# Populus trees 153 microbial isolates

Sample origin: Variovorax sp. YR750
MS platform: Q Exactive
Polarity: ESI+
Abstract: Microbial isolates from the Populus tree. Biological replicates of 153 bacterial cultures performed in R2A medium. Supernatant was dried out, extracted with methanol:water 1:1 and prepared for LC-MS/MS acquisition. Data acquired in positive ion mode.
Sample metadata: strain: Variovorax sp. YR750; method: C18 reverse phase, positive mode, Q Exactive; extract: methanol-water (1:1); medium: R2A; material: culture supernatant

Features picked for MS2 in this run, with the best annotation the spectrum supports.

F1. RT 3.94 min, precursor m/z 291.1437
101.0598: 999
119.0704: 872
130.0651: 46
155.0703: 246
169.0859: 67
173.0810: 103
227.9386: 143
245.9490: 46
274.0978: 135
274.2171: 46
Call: C13H23O7+; most likely C13H22O7 as [M+H]+. No structure assigned. Confidence 0.98.
Peak formulas, by exact mass: 101.0598 C5H9O2+ (C8H14O5 lost); 119.0704 C5H11O3+ (C8H12O4 lost); 155.0703 C8H11O3+ (C5H12O4 lost); 169.0859 C9H13O3+ (C4H10O4 lost); 173.0810 C8H13O4+ (C5H10O3 lost)
Candidates for C13H22O7 [M+H]+, with the chance of each: COC(=O)CC(C)OC(=O)CC(C)OC(=O)CC(C)O (0.31); other (0.69)

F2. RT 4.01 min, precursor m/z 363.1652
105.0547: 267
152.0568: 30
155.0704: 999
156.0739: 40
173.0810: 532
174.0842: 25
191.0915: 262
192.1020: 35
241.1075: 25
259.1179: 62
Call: The ion is C16H27O9+. Likely class: Carboxylic acids and derivatives. Confidence 0.98.
Peak formulas, by exact mass: 105.0547 C4H9O3+; 155.0704 C8H11O3+; 173.0810 C8H13O4+ (C8H14O5 lost); 191.0915 C8H15O5+ (C8H12O4 lost); 259.1179 C12H19O6+ (C4H8O3 lost)

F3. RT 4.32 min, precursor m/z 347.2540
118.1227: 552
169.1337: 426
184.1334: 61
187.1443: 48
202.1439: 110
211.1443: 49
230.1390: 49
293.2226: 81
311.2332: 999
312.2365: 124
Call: C17H35N2O5+; most likely C17H34N2O5 as [M+H]+. No structure assigned. Likely class: Carboxylic acids and derivatives. Confidence 0.99.
Peak formulas, by exact mass: 118.1227 C6H16NO+; 169.1337 C9H17N2O+ (C8H18O4 lost); 184.1334 C10H18NO2+ (C7H17NO3 lost); 187.1443 C9H19N2O2+ (C8H16O3 lost); 202.1439 C10H20NO3+ (C7H15NO2 lost); 230.1390 C11H20NO4+ (C6H15NO lost); 293.2226 C17H29N2O2+ (3 H2O lost); 311.2332 C17H31N2O3+ (2 H2O lost)

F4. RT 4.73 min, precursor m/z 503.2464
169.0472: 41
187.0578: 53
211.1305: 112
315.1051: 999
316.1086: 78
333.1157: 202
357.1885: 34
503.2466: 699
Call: C22H40NaO11+; most likely C22H40O11 as [M+Na]+. No structure assigned. Likely class: Fatty Acyls. Confidence 1.00.
Peak formulas, by exact mass: 169.0472 C6H10NaO4+; 187.0578 C6H12NaO5+; 211.1305 C10H20NaO3+; 315.1051 C12H20NaO8+ (C10H20O3 lost); 333.1157 C12H22NaO9+ (C10H18O2 lost); 503.2466 C22H40NaO11+ precursor
Candidates for C22H40O11 [M+Na]+, with the chance of each: CCCCCCCC(CC(=O)O)OC1OC(C)C(O)C(OC2OC(C)C(O)C(O)C2O)C1O (0.13); CCCCCCCC(CC(=O)O)OC1OC(C)C(O)C(O)C1OC1OC(C)C(O)C(O)C1O (0.12); other (0.75)

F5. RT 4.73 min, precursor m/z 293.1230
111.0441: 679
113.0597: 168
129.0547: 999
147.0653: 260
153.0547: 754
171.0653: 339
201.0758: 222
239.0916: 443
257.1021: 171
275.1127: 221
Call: The ion is C12H21O8+. Confidence 0.97.
Peak formulas, by exact mass: 111.0441 C6H7O2+ (C6H14O6 lost); 113.0597 C6H9O2+ (C6H12O6 lost); 129.0547 C6H9O3+ (C6H12O5 lost); 147.0653 C6H11O4+ (C6H10O4 lost); 153.0547 C8H9O3+ (C4H12O5 lost); 171.0653 C8H11O4+ (C4H10O4 lost); 201.0758 C9H13O5+ (C3H8O3 lost); 239.0916 C12H15O5+ (3 H2O lost); 257.1021 C12H17O6+ (2 H2O lost); 275.1127 C12H19O7+ (H2O lost)

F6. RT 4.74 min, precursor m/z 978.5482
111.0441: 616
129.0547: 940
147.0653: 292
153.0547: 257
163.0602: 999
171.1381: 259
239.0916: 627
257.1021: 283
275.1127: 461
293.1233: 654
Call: C44H84NO22+; most likely C22H40O11 as [2M+NH4]+. No structure assigned. Another ion of the same compound would help confirm this. Confidence 0.90.
Peak formulas, by exact mass: 111.0441 C6H7O2+; 129.0547 C6H9O3+; 147.0653 C6H11O4+; 153.0547 C8H9O3+; 163.0602 C6H11O5+; 171.1381 C10H19O2+; 239.0916 C12H15O5+; 257.1021 C12H17O6+; 275.1127 C12H19O7+; 293.1233 C12H21O8+

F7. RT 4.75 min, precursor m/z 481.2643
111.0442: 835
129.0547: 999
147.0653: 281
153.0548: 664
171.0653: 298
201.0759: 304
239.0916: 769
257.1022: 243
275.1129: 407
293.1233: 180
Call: C22H41O11+; most likely C22H40O11 as [M+H]+. No structure assigned. Confidence 0.99.
Peak formulas, by exact mass: 111.0442 C6H7O2+; 129.0547 C6H9O3+; 147.0653 C6H11O4+; 153.0548 C8H9O3+; 171.0653 C8H11O4+; 201.0759 C9H13O5+; 239.0916 C12H15O5+; 257.1022 C12H17O6+; 275.1129 C12H19O7+; 293.1233 C12H21O8+ (C10H20O3 lost)
Candidates for C22H40O11 [M+H]+, with the chance of each: CCCCCCCC(CC(=O)O)OC1OC(C)C(O)C(O)C1OC1OC(C)C(O)C(O)C1O (0.16); other (0.84)

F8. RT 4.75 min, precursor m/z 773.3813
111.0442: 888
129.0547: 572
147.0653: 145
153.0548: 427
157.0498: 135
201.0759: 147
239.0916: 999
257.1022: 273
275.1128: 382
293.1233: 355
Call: The ion is C34H61O19+. Confidence 0.99.
Peak formulas, by exact mass: 111.0442 C6H7O2+; 129.0547 C6H9O3+; 147.0653 C6H11O4+; 153.0548 C8H9O3+; 157.0498 C7H9O4+; 201.0759 C9H13O5+; 239.0916 C12H15O5+; 257.1022 C12H17O6+; 275.1128 C12H19O7+; 293.1233 C12H21O8+

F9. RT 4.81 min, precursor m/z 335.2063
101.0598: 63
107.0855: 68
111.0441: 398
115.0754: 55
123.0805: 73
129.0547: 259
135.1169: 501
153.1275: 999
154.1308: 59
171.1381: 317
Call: C16H31O7+; most likely C16H30O7 as [M+H]+. No structure assigned. Confidence 0.98.
Peak formulas, by exact mass: 101.0598 C5H9O2+; 107.0855 C8H11+; 111.0441 C6H7O2+; 115.0754 C6H11O2+; 123.0805 C8H11O+; 129.0547 C6H9O3+; 135.1169 C10H15+; 153.1275 C10H17O+ (C6H14O6 lost); 171.1381 C10H19O2+ (C6H12O5 lost)

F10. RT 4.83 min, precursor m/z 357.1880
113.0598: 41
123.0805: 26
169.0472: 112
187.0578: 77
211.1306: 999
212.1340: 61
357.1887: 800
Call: C16H30NaO7+; most likely C16H30O7 as [M+Na]+. No structure assigned. Likely class: Fatty Acyls. Confidence 1.00.
Peak formulas, by exact mass: 113.0598 C6H9O2+; 169.0472 C6H10NaO4+ (C10H20O3 lost); 187.0578 C6H12NaO5+ (C10H18O2 lost); 211.1306 C10H20NaO3+ (C6H10O4 lost); 357.1887 C16H30NaO7+ precursor

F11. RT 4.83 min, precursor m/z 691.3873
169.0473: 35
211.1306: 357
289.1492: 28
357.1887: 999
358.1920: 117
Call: No confident match or formula.

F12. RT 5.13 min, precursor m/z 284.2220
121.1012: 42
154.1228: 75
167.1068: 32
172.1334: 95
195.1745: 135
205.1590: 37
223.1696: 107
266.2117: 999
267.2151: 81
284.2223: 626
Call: C16H30NO3+; most likely C16H29NO3 as [M+H]+. No structure assigned. Confidence 0.85.
Peak formulas, by exact mass: 121.1012 C9H13+ (C7H17NO3 lost); 154.1228 C9H16NO+ (C7H14O2 lost); 172.1334 C9H18NO2+ (C7H12O lost); 195.1745 C13H23O+ (C3H7NO2 lost); 223.1696 C14H23O2+ (C2H7NO lost); 266.2117 C16H28NO2+ (H2O lost); 284.2223 C16H30NO3+ precursor

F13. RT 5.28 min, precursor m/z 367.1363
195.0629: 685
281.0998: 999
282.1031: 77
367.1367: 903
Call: The ion is C16H24NaO8+. Confidence 0.97.
Peak formulas, by exact mass: 195.0629 C8H12NaO4+ (C8H12O4 lost); 281.0998 C12H18NaO6+ (C4H6O2 lost); 367.1367 C16H24NaO8+ precursor

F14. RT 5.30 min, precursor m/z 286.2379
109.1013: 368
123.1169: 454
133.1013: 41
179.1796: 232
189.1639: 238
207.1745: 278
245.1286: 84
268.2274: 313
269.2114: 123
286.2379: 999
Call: The ion is C16H32NO3+. Confidence 1.00.
Peak formulas, by exact mass: 109.1013 C8H13+ (C8H19NO3 lost); 123.1169 C9H15+ (C7H17NO3 lost); 133.1013 C10H13+ (C6H19NO3 lost); 179.1796 C13H23+ (C3H9NO3 lost); 189.1639 C14H21+ (C2H11NO3 lost); 207.1745 C14H23O+ (C2H9NO2 lost); 268.2274 C16H30NO2+ (H2O lost); 269.2114 C16H29O3+ (NH3 lost); 286.2379 C16H32NO3+ precursor

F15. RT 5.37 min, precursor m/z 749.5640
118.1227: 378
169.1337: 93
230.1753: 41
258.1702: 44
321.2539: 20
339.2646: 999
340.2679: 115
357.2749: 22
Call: The ion is C38H77N4O10+. Likely class: Carboxylic acids and derivatives. Confidence 0.95.
Peak formulas, by exact mass: 118.1227 C6H16NO+; 169.1337 C9H17N2O+; 230.1753 C12H24NO3+; 258.1702 C13H24NO4+; 339.2646 C19H35N2O3+
Candidates for C19H38N2O5 [2M+H]+, with the chance of each: CCCCCCCC(O)CC(=O)NC(CO)C(=O)NC(CO)CC(C)C (0.30); other (0.70)

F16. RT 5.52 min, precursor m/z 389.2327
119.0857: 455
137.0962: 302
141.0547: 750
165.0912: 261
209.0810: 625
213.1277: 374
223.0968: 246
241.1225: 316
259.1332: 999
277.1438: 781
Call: The ion is C23H33O5+. Confidence 0.96.
Peak formulas, by exact mass: 119.0857 C9H11+; 137.0962 C9H13O+; 141.0547 C7H9O3+; 165.0912 C10H13O2+; 209.0810 C11H13O4+ (C12H20O lost); 213.1277 C15H17O+ (C8H16O4 lost); 223.0968 C12H15O4+ (C11H18O lost); 241.1225 C16H17O2+ (C7H16O3 lost); 259.1332 C16H19O3+ (C7H14O2 lost); 277.1438 C16H21O4+ (C7H12O lost)

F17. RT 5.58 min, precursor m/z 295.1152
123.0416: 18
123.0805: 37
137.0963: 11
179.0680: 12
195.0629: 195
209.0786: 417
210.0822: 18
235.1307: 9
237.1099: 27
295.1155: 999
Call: C13H20NaO6+; most likely C13H20O6 as [M+Na]+. No structure assigned. Confidence 0.95.
Peak formulas, by exact mass: 123.0416 C5H8NaO2+ (C8H12O4 lost); 123.0805 C8H11O+ (C5H9NaO5 lost); 195.0629 C8H12NaO4+ (C5H8O2 lost); 209.0786 C9H14NaO4+ (C4H6O2 lost); 237.1099 C11H18NaO4+ (C2H2O2 lost); 295.1155 C13H20NaO6+ precursor
Candidates for C13H20O6 [M+Na]+, with the chance of each: CCC1CC(=O)OC(C)CC(=O)OC(C)CC(=O)O1 (0.17); CC1CCC(=O)OC(C)CC(=O)OC(C)CC(=O)O1 (in silico) (0.11); other (0.72)

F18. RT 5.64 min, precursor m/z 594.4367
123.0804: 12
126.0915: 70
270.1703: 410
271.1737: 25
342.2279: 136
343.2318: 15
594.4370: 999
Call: No confident match or formula.

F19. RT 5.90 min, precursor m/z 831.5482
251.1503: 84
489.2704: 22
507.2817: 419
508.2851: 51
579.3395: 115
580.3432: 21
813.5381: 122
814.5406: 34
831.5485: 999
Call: Not annotated.

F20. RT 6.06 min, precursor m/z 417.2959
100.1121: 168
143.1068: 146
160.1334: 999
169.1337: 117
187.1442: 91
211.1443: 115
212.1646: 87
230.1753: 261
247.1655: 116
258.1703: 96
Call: C21H41N2O6+; most likely C21H40N2O6 as [M+H]+. No structure assigned. Likely class: Carboxylic acids and derivatives. Confidence 0.99.
Peak formulas, by exact mass: 100.1121 C6H14N+; 143.1068 C8H15O2+; 160.1334 C8H18NO2+; 169.1337 C9H17N2O+; 187.1442 C9H19N2O2+; 211.1443 C11H19N2O2+; 212.1646 C12H22NO2+; 230.1753 C12H24NO3+ (C9H17NO3 lost); 247.1655 C11H23N2O4+ (C10H18O2 lost); 258.1703 C13H24NO4+ (C8H17NO2 lost)
Candidates for C21H40N2O6 [M+H]+, with the chance of each: CCCCCCCC(O)CC(=O)NC(CO)C(=O)NC(COC(C)=O)CC(C)C (in silico) (0.10); other (0.90)

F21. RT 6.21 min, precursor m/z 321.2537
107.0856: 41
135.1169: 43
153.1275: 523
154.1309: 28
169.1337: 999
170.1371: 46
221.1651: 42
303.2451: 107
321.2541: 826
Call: The ion is C19H33N2O2+. Confidence 0.99.
Peak formulas, by exact mass: 107.0856 C8H11+; 135.1169 C10H15+ (C9H18N2O2 lost); 153.1275 C10H17O+ (C9H16N2O lost); 169.1337 C9H17N2O+ (C10H16O lost); 221.1651 C13H21N2O+ (C6H12O lost); 321.2541 C19H33N2O2+ precursor

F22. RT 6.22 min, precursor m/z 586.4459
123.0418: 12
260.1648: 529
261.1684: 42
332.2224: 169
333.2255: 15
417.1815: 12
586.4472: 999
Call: No confident match or formula.

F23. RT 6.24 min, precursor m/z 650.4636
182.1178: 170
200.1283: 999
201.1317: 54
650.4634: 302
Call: Unknown.

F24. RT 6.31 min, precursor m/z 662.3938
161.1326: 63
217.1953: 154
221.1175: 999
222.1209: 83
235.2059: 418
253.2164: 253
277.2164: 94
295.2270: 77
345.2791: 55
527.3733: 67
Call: No confident match or formula.

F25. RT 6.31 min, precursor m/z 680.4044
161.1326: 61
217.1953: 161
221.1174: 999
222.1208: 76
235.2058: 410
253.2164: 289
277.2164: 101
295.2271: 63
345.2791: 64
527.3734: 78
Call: No annotation.

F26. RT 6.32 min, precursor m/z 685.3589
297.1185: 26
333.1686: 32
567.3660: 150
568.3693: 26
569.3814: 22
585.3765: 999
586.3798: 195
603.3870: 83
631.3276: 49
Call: No annotation.

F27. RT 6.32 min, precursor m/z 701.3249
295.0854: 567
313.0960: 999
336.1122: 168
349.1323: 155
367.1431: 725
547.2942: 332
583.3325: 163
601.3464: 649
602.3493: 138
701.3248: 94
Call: Unknown.

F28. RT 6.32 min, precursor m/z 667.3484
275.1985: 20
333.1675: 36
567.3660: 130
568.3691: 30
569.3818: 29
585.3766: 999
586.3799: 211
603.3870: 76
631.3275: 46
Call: No confident match or formula.

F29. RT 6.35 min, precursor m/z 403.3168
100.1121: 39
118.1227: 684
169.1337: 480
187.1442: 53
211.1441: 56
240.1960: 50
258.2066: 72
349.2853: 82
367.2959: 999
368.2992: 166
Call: C21H43N2O5+; most likely C21H42N2O5 as [M+H]+. No structure assigned. Confidence 0.98.
Peak formulas, by exact mass: 118.1227 C6H16NO+; 169.1337 C9H17N2O+; 187.1442 C9H19N2O2+; 211.1441 C11H19N2O2+ (C10H24O3 lost); 240.1960 C14H26NO2+ (C7H17NO3 lost); 258.2066 C14H28NO3+ (C7H15NO2 lost); 349.2853 C21H37N2O2+ (3 H2O lost); 367.2959 C21H39N2O3+ (2 H2O lost)
Candidates for C21H42N2O5 [M+H]+, with the chance of each: CCCCCCCCCC(O)CC(=O)NC(CO)C(=O)NC(CO)CC(C)C (in silico) (0.15); other (0.85)

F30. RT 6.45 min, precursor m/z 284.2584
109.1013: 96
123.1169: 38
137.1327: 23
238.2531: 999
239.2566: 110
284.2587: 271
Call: C17H34NO2+; most likely C17H33NO2 as [M+H]+. No structure assigned. Confidence 0.91.
Peak formulas, by exact mass: 109.1013 C8H13+ (C9H21NO2 lost); 238.2531 C16H32N+ (CH2O2 lost); 284.2587 C17H34NO2+ precursor
Candidates for C17H33NO2 [M+H]+, with the chance of each: CCCCCCCCCCCC1CCCC(C(=O)O)N1 (in silico) (0.09); CCCCCCC=CCCCCCCCC(N)C(=O)O (in silico) (0.08); 5-dodecylpyrrolidine-2-carboxylic acid, CCCCCCCCCCCCC1CCC(C(=O)O)N1 (0.08); other (0.75)
